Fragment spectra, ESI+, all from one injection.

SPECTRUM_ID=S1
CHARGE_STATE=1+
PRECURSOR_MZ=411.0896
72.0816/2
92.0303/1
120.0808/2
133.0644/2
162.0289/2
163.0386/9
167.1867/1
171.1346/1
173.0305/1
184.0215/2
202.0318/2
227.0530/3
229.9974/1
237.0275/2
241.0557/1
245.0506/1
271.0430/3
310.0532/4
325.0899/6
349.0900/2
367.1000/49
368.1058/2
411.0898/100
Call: Likely formula C16H20O11 ([M+Na]+, ion C16H20NaO11+). Class: Organooxygen compounds. Estimated probability 0.92. Energy setting: 27.5.
Candidates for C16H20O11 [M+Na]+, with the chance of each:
  0.06 COc1cc(OC2OC(COC(=O)CC(=O)O)C(O)C(O)C2O)ccc1O (in silico)
  0.04 COc1cc(O)ccc1OC1OC(COC(=O)CC(=O)O)C(O)C(O)C1O (in silico)
  0.90 none of these
Peak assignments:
  m/z 163.0386 C9H7O3+
  m/z 227.0530 C8H12NaO6+
  m/z 271.0430 C9H12NaO8+
  m/z 325.0899 C13H18NaO8+ loss of C3H2O3
  m/z 367.1000 C15H20NaO9+ loss of CO2
  m/z 411.0898 C16H20NaO11+ precursor

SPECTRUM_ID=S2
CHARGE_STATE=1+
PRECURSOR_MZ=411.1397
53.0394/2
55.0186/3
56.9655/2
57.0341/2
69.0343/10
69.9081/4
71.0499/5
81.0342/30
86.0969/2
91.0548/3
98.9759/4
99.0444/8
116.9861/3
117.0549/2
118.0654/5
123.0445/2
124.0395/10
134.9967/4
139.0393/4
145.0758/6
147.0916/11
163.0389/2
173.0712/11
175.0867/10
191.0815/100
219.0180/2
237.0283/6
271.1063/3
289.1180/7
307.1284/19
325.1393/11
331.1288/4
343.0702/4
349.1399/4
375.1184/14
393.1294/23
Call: Likely formula C18H22N2O9 ([M+H]+, ion C18H23N2O9+). Estimated probability 0.95. Energy setting: 27.5.
Candidates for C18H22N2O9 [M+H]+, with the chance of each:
  0.19 Cc1cc2[nH]c(=O)c(=O)n(CC(O)C(O)C(O)COC(=O)CC(=O)O)c2cc1C (in silico)
  0.81 none of these
Peak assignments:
  m/z 69.0343 C4H5O+
  m/z 71.0499 C4H7O+
  m/z 81.0342 C5H5O+
  m/z 99.0444 C5H7O2+
  m/z 118.0654 C8H8N+
  m/z 124.0395 C6H6NO2+
  m/z 145.0758 C9H9N2+
  m/z 147.0916 C9H11N2+
  m/z 173.0712 C10H9N2O+
  m/z 175.0867 C10H11N2O+
  m/z 191.0815 C10H11N2O2+
  m/z 289.1180 C15H17N2O4+
  m/z 307.1284 C15H19N2O5+
  m/z 325.1393 C15H21N2O6+ loss of C3H2O3
  m/z 375.1184 C18H19N2O7+ loss of 2 H2O
  m/z 393.1294 C18H21N2O8+ loss of H2O

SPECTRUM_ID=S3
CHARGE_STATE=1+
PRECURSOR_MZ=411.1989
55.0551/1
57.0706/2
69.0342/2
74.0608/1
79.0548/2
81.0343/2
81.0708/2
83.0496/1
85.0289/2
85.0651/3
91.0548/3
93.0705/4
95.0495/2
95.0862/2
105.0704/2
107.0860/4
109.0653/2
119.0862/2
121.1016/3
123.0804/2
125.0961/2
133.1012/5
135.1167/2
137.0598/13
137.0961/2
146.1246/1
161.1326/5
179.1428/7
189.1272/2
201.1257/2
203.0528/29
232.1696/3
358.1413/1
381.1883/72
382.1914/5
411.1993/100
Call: Likely formula C19H32O8 ([M+Na]+, ion C19H32NaO8+). Estimated probability 0.90. Energy setting: 27.5.
Peak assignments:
  m/z 91.0548 C7H7+
  m/z 93.0705 C7H9+
  m/z 107.0860 C8H11+
  m/z 121.1016 C9H13+
  m/z 133.1012 C10H13+
  m/z 137.0598 C8H9O2+
  m/z 161.1326 C12H17+
  m/z 179.1428 C12H19O+
  m/z 203.0528 C6H12NaO6+
  m/z 381.1883 C18H30NaO7+ loss of CH2O
  m/z 411.1993 C19H32NaO8+ precursor

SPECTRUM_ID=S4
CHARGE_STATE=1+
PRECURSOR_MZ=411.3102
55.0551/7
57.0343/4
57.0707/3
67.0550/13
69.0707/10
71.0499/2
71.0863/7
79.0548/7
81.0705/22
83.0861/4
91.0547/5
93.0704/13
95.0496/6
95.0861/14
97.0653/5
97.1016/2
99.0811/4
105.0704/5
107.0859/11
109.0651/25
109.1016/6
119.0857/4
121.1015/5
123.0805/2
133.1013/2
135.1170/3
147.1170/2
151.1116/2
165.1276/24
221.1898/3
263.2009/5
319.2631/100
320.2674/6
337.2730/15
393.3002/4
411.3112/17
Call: Likely formula C24H42O5 ([M+H]+, ion C24H43O5+). Estimated probability 0.99. Energy setting: 27.5.
Peak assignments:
  m/z 55.0551 C4H7+
  m/z 67.0550 C5H7+
  m/z 69.0707 C5H9+
  m/z 71.0863 C5H11+
  m/z 79.0548 C6H7+
  m/z 81.0705 C6H9+
  m/z 83.0861 C6H11+
  m/z 91.0547 C7H7+
  m/z 93.0704 C7H9+
  m/z 95.0496 C6H7O+
  m/z 95.0861 C7H11+
  m/z 97.0653 C6H9O+
  m/z 105.0704 C8H9+
  m/z 107.0859 C8H11+
  m/z 109.0651 C7H9O+
  m/z 109.1016 C8H13+
  m/z 119.0857 C9H11+
  m/z 121.1015 C9H13+
  m/z 165.1276 C11H17O+
  m/z 263.2009 C17H27O2+
  m/z 319.2631 C21H35O2+ loss of C3H8O3
  m/z 337.2730 C21H37O3+ loss of C3H6O2
  m/z 393.3002 C24H41O4+ loss of H2O
  m/z 411.3112 C24H43O5+ precursor

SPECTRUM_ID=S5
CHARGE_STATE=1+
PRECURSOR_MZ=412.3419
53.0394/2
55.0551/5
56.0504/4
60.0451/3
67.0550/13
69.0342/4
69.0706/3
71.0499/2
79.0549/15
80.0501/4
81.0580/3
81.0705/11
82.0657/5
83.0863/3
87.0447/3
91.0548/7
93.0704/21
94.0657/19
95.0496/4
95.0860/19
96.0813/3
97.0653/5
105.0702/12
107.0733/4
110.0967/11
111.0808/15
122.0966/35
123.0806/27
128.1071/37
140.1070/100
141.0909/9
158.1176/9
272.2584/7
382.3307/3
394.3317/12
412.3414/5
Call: The ion is C24H46NO4+. Estimated probability 0.93. Energy setting: 27.5.
Peak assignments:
  m/z 55.0551 C4H7+
  m/z 67.0550 C5H7+
  m/z 79.0549 C6H7+
  m/z 81.0705 C6H9+
  m/z 82.0657 C5H8N+
  m/z 91.0548 C7H7+
  m/z 93.0704 C7H9+
  m/z 94.0657 C6H8N+
  m/z 95.0860 C7H11+
  m/z 97.0653 C6H9O+
  m/z 105.0702 C8H9+
  m/z 110.0967 C7H12N+
  m/z 111.0808 C7H11O+
  m/z 122.0966 C8H12N+
  m/z 123.0806 C8H11O+
  m/z 128.1071 C7H14NO+
  m/z 140.1070 C8H14NO+
  m/z 141.0909 C8H13O2+
  m/z 158.1176 C8H16NO2+
  m/z 272.2584 C16H34NO2+
  m/z 394.3317 C24H44NO3+ loss of H2O
  m/z 412.3414 C24H46NO4+ precursor

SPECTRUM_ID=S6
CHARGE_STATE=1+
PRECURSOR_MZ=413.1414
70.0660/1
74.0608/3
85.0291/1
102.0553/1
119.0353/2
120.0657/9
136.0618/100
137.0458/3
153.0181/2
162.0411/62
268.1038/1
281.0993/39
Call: [M+H]+ of N6-Threonylcarbamoyladenosine (C15H20N6O8); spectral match. C(NC(=O)Nc1ncnc2c1ncn2C1OC(CO)C(O)C1O)(C(=O)O)C(C)O Isomers are not excluded. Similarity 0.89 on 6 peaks. Energy setting: 27.5.
Peak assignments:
  m/z 74.0608 C3H8NO+
  m/z 85.0291 C4H5O2+
  m/z 102.0553 C4H8NO2+
  m/z 119.0353 C5H3N4+
  m/z 120.0657 C4H10NO3+
  m/z 136.0618 C5H6N5+ protonated adenine
  m/z 162.0411 C6H4N5O+
  m/z 281.0993 C10H13N6O4+

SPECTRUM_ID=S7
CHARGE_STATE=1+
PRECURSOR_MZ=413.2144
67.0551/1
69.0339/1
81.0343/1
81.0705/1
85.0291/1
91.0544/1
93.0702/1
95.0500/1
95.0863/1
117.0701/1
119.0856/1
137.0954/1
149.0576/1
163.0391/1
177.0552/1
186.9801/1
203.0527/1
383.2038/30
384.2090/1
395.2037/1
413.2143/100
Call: Likely formula C19H34O8 ([M+Na]+, ion C19H34NaO8+). Estimated probability 0.95. Energy setting: 27.5.
Peak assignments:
  m/z 383.2038 C18H32NaO7+ loss of CH2O
  m/z 413.2143 C19H34NaO8+ precursor

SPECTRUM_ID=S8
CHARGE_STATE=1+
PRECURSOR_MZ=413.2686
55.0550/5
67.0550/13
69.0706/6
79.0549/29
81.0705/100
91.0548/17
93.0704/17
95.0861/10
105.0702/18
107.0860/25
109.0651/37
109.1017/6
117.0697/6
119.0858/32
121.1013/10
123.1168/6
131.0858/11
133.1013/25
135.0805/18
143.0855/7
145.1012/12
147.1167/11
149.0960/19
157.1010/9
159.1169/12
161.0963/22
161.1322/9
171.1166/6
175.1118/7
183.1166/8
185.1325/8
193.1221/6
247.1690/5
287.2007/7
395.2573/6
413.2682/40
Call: The ion is C26H37O4+. Estimated probability 0.98. Energy setting: 27.5.
Peak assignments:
  m/z 55.0550 C4H7+
  m/z 67.0550 C5H7+
  m/z 69.0706 C5H9+
  m/z 79.0549 C6H7+
  m/z 81.0705 C6H9+
  m/z 91.0548 C7H7+
  m/z 93.0704 C7H9+
  m/z 95.0861 C7H11+
  m/z 105.0702 C8H9+
  m/z 107.0860 C8H11+
  m/z 109.0651 C7H9O+
  m/z 109.1017 C8H13+
  m/z 117.0697 C9H9+
  m/z 119.0858 C9H11+
  m/z 121.1013 C9H13+
  m/z 123.1168 C9H15+
  m/z 131.0858 C10H11+
  m/z 133.1013 C10H13+
  m/z 135.0805 C9H11O+
  m/z 143.0855 C11H11+
  m/z 145.1012 C11H13+
  m/z 147.1167 C11H15+
  m/z 149.0960 C10H13O+
  m/z 157.1010 C12H13+
  m/z 159.1169 C12H15+
  m/z 161.0963 C11H13O+
  m/z 161.1322 C12H17+
  m/z 171.1166 C13H15+
  m/z 175.1118 C12H15O+
  m/z 183.1166 C14H15+
  m/z 185.1325 C14H17+
  m/z 193.1221 C12H17O2+
  m/z 247.1690 C16H23O2+
  m/z 287.2007 C19H27O2+
  m/z 395.2573 C26H35O3+ loss of H2O
  m/z 413.2682 C26H37O4+ precursor

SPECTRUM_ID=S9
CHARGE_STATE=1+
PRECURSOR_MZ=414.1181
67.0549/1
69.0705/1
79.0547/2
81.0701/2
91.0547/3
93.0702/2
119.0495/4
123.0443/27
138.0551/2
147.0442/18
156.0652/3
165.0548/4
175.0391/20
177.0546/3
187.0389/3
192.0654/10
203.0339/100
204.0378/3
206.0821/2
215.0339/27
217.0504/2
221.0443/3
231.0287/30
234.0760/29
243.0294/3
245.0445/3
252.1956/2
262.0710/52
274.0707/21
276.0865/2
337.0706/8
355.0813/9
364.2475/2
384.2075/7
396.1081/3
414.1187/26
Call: The ion is C21H20NO8+. Estimated probability 0.98. Energy setting: 27.5.
Peak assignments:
  m/z 123.0443 C7H7O2+
  m/z 147.0442 C9H7O2+
  m/z 175.0391 C10H7O3+
  m/z 192.0654 C10H10NO3+
  m/z 203.0339 C11H7O4+
  m/z 215.0339 C12H7O4+
  m/z 231.0287 C12H7O5+
  m/z 234.0760 C12H12NO4+
  m/z 262.0710 C13H12NO5+
  m/z 274.0707 C14H12NO5+
  m/z 337.0706 C19H13O6+ loss of C2H7NO2
  m/z 355.0813 C19H15O7+ loss of C2H5NO
  m/z 414.1187 C21H20NO8+ precursor

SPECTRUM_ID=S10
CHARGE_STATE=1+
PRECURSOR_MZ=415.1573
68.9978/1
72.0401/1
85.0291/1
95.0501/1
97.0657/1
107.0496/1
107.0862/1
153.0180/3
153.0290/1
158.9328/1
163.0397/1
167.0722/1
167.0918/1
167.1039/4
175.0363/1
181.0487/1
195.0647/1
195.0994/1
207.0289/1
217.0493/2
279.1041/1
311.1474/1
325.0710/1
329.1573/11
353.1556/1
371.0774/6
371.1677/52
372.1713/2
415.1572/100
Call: Likely formula C17H28O10 ([M+Na]+, ion C17H28NaO10+). Estimated probability 0.95. Energy setting: 27.5.
Peak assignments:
  m/z 153.0180 C7H5O4+
  m/z 167.1039 C8H16NaO2+
  m/z 329.1573 C14H26NaO7+ loss of C3H2O3
  m/z 371.1677 C16H28NaO8+ loss of CO2
  m/z 415.1572 C17H28NaO10+ precursor

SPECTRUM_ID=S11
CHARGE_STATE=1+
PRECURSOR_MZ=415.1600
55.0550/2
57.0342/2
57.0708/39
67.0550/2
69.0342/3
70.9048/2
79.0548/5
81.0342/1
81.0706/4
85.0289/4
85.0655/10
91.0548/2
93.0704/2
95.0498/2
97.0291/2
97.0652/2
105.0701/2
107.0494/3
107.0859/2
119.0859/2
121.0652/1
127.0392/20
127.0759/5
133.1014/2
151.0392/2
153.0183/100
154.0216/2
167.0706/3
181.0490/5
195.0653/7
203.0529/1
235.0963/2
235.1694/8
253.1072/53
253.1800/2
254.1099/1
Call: Likely formula C19H26O10 ([M+H]+, ion C19H27O10+). Estimated probability 0.97. Energy setting: 27.5.
Peak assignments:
  m/z 57.0708 C4H9+
  m/z 79.0548 C6H7+
  m/z 81.0706 C6H9+
  m/z 85.0289 C4H5O2+
  m/z 85.0655 C5H9O+
  m/z 127.0392 C6H7O3+
  m/z 127.0759 C7H11O2+
  m/z 153.0183 C7H5O4+
  m/z 181.0490 C9H9O4+
  m/z 195.0653 C10H11O4+
  m/z 235.1694 C15H23O2+
  m/z 253.1072 C13H17O5+

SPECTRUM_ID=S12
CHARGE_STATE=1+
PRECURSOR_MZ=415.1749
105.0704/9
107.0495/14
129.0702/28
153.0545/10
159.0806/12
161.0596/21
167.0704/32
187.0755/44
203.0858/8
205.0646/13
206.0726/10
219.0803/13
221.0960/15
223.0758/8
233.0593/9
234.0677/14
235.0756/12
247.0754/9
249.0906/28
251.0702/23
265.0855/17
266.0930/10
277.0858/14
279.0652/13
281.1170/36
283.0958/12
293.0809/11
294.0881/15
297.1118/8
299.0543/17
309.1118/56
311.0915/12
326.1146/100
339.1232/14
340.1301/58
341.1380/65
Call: The ion is C23H27O7+. Estimated probability 0.99. Energy setting: 27.5.
Peak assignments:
  m/z 105.0704 C8H9+
  m/z 107.0495 C7H7O+
  m/z 129.0702 C10H9+
  m/z 153.0545 C8H9O3+
  m/z 159.0806 C11H11O+
  m/z 161.0596 C10H9O2+
  m/z 167.0704 C9H11O3+
  m/z 187.0755 C12H11O2+
  m/z 203.0858 C16H11+
  m/z 205.0646 C15H9O+
  m/z 219.0803 C16H11O+
  m/z 221.0960 C16H13O+
  m/z 223.0758 C15H11O2+
  m/z 234.0677 C16H10O2+•
  m/z 235.0756 C16H11O2+
  m/z 249.0906 C17H13O2+
  m/z 251.0702 C16H11O3+
  m/z 265.0855 C17H13O3+
  m/z 266.0930 C17H14O3+•
  m/z 281.1170 C18H17O3+
  m/z 283.0958 C17H15O4+
  m/z 294.0881 C18H14O4+•
  m/z 297.1118 C18H17O4+
  m/z 299.0543 C16H11O6+
  m/z 309.1118 C19H17O4+
  m/z 311.0915 C18H15O5+
  m/z 326.1146 C19H18O5+•
  m/z 339.1232 C20H19O5+ loss of C3H8O2
  m/z 340.1301 C20H20O5+•
  m/z 341.1380 C20H21O5+ loss of C3H6O2

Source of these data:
Study organism: Indigofera bungeana
Instrument: Q Exactive
Dataset: Reference metabolome of Indigofera bungeana, several tissues, redundant spectra removed
